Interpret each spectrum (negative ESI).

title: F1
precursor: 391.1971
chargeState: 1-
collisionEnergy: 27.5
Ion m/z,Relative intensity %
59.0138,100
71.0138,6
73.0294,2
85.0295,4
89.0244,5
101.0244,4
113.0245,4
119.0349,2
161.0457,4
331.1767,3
Composition C18H31O9-; not identified further. Likely class: Fatty Acyls.
Peak assignments: m/z 59.0138 C2H3O2-; m/z 71.0138 C3H3O2-; m/z 89.0244 C3H5O3-; m/z 101.0244 C4H5O3-; m/z 161.0457 C6H9O5-

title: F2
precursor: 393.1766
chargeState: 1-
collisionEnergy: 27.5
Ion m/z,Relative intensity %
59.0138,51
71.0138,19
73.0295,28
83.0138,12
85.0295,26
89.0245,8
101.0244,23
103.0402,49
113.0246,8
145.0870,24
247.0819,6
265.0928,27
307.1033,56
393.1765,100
Likely formula C17H30O10 ([M-H]-, ion C17H29O10-).
Peak assignments: m/z 59.0138 C2H3O2-; m/z 71.0138 C3H3O2-; m/z 73.0295 C3H5O2-; m/z 83.0138 C4H3O2-; m/z 85.0295 C4H5O2-; m/z 89.0245 C3H5O3-; m/z 101.0244 C4H5O3-; m/z 103.0402 C4H7O3-; m/z 113.0246 C5H5O3-; m/z 145.0870 C7H13O3-; m/z 265.0928 C10H17O8-; m/z 307.1033 C12H19O9- loss of C5H10O; m/z 393.1765 precursor

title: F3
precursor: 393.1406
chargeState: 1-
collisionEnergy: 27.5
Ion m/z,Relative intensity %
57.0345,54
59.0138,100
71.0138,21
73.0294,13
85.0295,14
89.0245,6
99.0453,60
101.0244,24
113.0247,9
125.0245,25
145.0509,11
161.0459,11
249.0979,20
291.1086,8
Composition C16H25O11-; not identified further. Likely class: Saccharolipids.
Peak assignments: m/z 57.0345 C3H5O-; m/z 59.0138 C2H3O2-; m/z 71.0138 C3H3O2-; m/z 73.0294 C3H5O2-; m/z 85.0295 C4H5O2-; m/z 89.0245 C3H5O3-; m/z 99.0453 C5H7O2-; m/z 101.0244 C4H5O3-; m/z 113.0247 C5H5O3-; m/z 125.0245 C6H5O3-; m/z 145.0509 C6H9O4-; m/z 161.0459 C6H9O5-; m/z 249.0979 C10H17O7-; m/z 291.1086 C12H19O8-

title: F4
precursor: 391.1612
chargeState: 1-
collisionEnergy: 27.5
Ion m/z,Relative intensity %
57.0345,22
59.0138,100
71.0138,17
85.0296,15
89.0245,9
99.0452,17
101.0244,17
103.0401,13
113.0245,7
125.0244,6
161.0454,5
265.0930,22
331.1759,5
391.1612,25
Composition C17H27O10-; not identified further.
Peak assignments: m/z 57.0345 C3H5O-; m/z 59.0138 C2H3O2-; m/z 71.0138 C3H3O2-; m/z 85.0296 C4H5O2-; m/z 89.0245 C3H5O3-; m/z 99.0452 C5H7O2-; m/z 101.0244 C4H5O3-; m/z 103.0401 C4H7O3-; m/z 113.0245 C5H5O3-; m/z 125.0244 C6H5O3-; m/z 161.0454 C6H9O5-; m/z 265.0930 C10H17O8-; m/z 391.1612 precursor

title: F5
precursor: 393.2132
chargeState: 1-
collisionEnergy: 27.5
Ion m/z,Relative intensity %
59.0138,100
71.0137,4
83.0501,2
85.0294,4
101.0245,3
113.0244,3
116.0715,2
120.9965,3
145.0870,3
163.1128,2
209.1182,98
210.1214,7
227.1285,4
The ion is best explained as C18H33O9-.
Peak assignments: m/z 59.0138 C2H3O2-; m/z 209.1182 C12H17O3-; m/z 227.1285 C12H19O4-

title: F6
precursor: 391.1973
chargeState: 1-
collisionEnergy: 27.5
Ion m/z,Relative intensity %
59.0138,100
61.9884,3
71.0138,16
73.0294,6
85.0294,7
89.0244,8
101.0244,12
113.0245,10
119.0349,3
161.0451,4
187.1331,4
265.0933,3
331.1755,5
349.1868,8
Composition C18H31O9-; not identified further. Likely class: Fatty Acyls.
Peak assignments: m/z 59.0138 C2H3O2-; m/z 71.0138 C3H3O2-; m/z 73.0294 C3H5O2-; m/z 85.0294 C4H5O2-; m/z 89.0244 C3H5O3-; m/z 101.0244 C4H5O3-; m/z 113.0245 C5H5O3-; m/z 349.1868 C16H29O8- loss of C2H2O

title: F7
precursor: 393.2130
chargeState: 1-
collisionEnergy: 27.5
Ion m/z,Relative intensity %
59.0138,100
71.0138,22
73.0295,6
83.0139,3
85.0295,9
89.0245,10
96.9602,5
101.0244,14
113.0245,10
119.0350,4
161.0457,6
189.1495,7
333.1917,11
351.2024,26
Composition C18H33O9-; not identified further.
Peak assignments: m/z 59.0138 C2H3O2-; m/z 71.0138 C3H3O2-; m/z 73.0295 C3H5O2-; m/z 85.0295 C4H5O2-; m/z 89.0245 C3H5O3-; m/z 101.0244 C4H5O3-; m/z 113.0245 C5H5O3-; m/z 161.0457 C6H9O5-; m/z 189.1495 C10H21O3-; m/z 333.1917 C16H29O7- loss of C2H4O2; m/z 351.2024 C16H31O8- loss of C2H2O

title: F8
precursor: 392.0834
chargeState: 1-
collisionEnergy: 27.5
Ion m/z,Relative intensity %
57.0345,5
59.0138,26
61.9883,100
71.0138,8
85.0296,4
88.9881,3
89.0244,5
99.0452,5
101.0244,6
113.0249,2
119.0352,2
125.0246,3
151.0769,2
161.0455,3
The ion is best explained as C14H18NO12-.
Peak assignments: m/z 57.0345 C3H5O-; m/z 59.0138 C2H3O2-; m/z 71.0138 C3H3O2-; m/z 85.0296 C4H5O2-; m/z 89.0244 C3H5O3-; m/z 99.0452 C5H7O2-; m/z 101.0244 C4H5O3-

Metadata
Organism listed for the study: Melia azedarach
Acquired on: Q Exactive
Title: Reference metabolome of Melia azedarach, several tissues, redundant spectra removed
